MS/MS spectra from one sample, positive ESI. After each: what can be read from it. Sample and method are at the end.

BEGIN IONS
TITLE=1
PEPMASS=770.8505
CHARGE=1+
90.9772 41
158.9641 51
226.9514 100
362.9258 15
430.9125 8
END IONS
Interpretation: No annotation. Observed at 593 s.

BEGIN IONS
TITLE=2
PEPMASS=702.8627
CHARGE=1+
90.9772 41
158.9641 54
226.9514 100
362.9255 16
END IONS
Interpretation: Unknown. Observed at 570 s.

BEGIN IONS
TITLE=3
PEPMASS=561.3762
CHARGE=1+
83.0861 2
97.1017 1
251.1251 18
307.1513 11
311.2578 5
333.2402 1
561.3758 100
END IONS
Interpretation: Ion C31H54NaO7+, likely [M+Na]+ of C31H54O7; structure open. Class: Glycerolipids. Observed at 555 s.
Assigned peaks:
- 561.3758 precursor
- 333.2402 C19H34NaO3+
- 311.2578 C19H35O3+
- 307.1513 C15H24NaO5+
- 251.1251 C12H20NaO4+
- 97.1017 C7H13+
- 83.0861 C6H11+

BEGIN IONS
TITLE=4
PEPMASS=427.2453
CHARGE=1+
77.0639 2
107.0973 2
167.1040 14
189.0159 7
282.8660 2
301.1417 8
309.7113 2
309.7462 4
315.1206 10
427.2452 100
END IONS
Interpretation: Ion C24H36NaO5+, likely [M+Na]+ of C24H36O5; structure open. Class: Benzene and substituted derivatives. Observed at 500 s.
Assigned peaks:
- 427.2452 precursor
- 315.1206 C16H20NaO5+
- 301.1417 C16H22NaO4+
- 189.0159 C8H6NaO4+
- 167.1040 C8H16NaO2+
Chance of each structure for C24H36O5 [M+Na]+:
- 2-O-octanoyl 1-O-octyl benzene-1,2-dicarboxylate, CCCCCCCCOC(=O)c1ccccc1C(=O)OC(=O)CCCCCCC (0.07)
- CCCCC(CC)COC(=O)c1ccccc1C(=O)OCC(CC)CCC(C)=O (in silico) (0.04)
- other (0.89)

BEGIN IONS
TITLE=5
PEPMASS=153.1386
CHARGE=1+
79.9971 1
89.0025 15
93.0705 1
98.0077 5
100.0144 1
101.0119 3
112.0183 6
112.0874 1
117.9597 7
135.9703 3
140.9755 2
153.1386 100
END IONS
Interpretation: No confident match or formula. Observed at 507 s.

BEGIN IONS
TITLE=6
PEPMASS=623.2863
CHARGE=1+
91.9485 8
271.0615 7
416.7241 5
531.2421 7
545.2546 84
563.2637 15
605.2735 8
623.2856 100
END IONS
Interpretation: Ion C36H39N4O6+, likely [M+H]+ of C36H38N4O6; structure open. Class: Tetrapyrroles and derivatives. Observed at 556 s.
Assigned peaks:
- 623.2856 precursor
- 545.2546 C34H33N4O3+ (C2H6O3 lost)
Chance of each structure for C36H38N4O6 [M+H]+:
- C=Cc1c(C)c2cc3nc(cc4nc(cc5[nH]c(cc1[nH]2)c(C)c5CCC(=O)O)C(CCC(=O)O)=C4C)C(C)=C3C(C)OC(C)=O (0.14)
- C=Cc1c(C)c2cc3nc(cc4nc(cc5[nH]c(cc1[nH]2)c(C)c5C(C)OC(C)=O)C(C)=C4CCC(=O)O)C(CCC(=O)O)=C3C (0.11)
- C=Cc1c(C)c2cc3nc(c(CC(=O)OC)c4nc(cc5[nH]c(cc1[nH]2)c(C)c5CC)C(C)=C4C(=O)OC)C(CCC(=O)O)=C3C (0.09)
- other (0.66)

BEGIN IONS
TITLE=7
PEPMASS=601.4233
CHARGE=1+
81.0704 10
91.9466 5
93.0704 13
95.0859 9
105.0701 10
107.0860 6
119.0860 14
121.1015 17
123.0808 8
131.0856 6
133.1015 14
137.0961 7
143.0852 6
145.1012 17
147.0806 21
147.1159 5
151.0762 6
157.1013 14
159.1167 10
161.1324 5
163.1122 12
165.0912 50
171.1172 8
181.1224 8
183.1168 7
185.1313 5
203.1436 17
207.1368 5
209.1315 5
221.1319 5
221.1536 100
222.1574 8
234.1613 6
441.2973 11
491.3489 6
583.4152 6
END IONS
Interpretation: Composition C40H57O4+; not identified further. Class: Prenol lipids. Observed at 578 s.
Assigned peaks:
- 583.4152 C40H55O3+ (H2O lost)
- 221.1536 C14H21O2+
- 203.1436 C14H19O+
- 183.1168 C14H15+
- 181.1224 C11H17O2+
- 171.1172 C13H15+
- 165.0912 C10H13O2+
- 163.1122 C11H15O+
- 161.1324 C12H17+
- 159.1167 C12H15+
- 157.1013 C12H13+
- 151.0762 C9H11O2+
- 147.0806 C10H11O+
- 145.1012 C11H13+
- 143.0852 C11H11+
- 137.0961 C9H13O+
- 133.1015 C10H13+
- 131.0856 C10H11+
- 123.0808 C8H11O+
- 121.1015 C9H13+
- 119.0860 C9H11+
- 107.0860 C8H11+
- 105.0701 C8H9+
- 95.0859 C7H11+
- 93.0704 C7H9+
- 81.0704 C6H9+

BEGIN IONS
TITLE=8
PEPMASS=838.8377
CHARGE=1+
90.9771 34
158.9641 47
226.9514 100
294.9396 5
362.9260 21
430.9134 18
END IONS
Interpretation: No annotation. Observed at 584 s.

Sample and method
Organism: Stachytarpheta cayennensis
MS platform: Q Exactive
Run details: method: C18 reverse phase, positive mode, Q Exactive; extract: methanol-water (4:1); latitude and longitude as deposited: 21.62 N, 158.02 W; material: plant
Data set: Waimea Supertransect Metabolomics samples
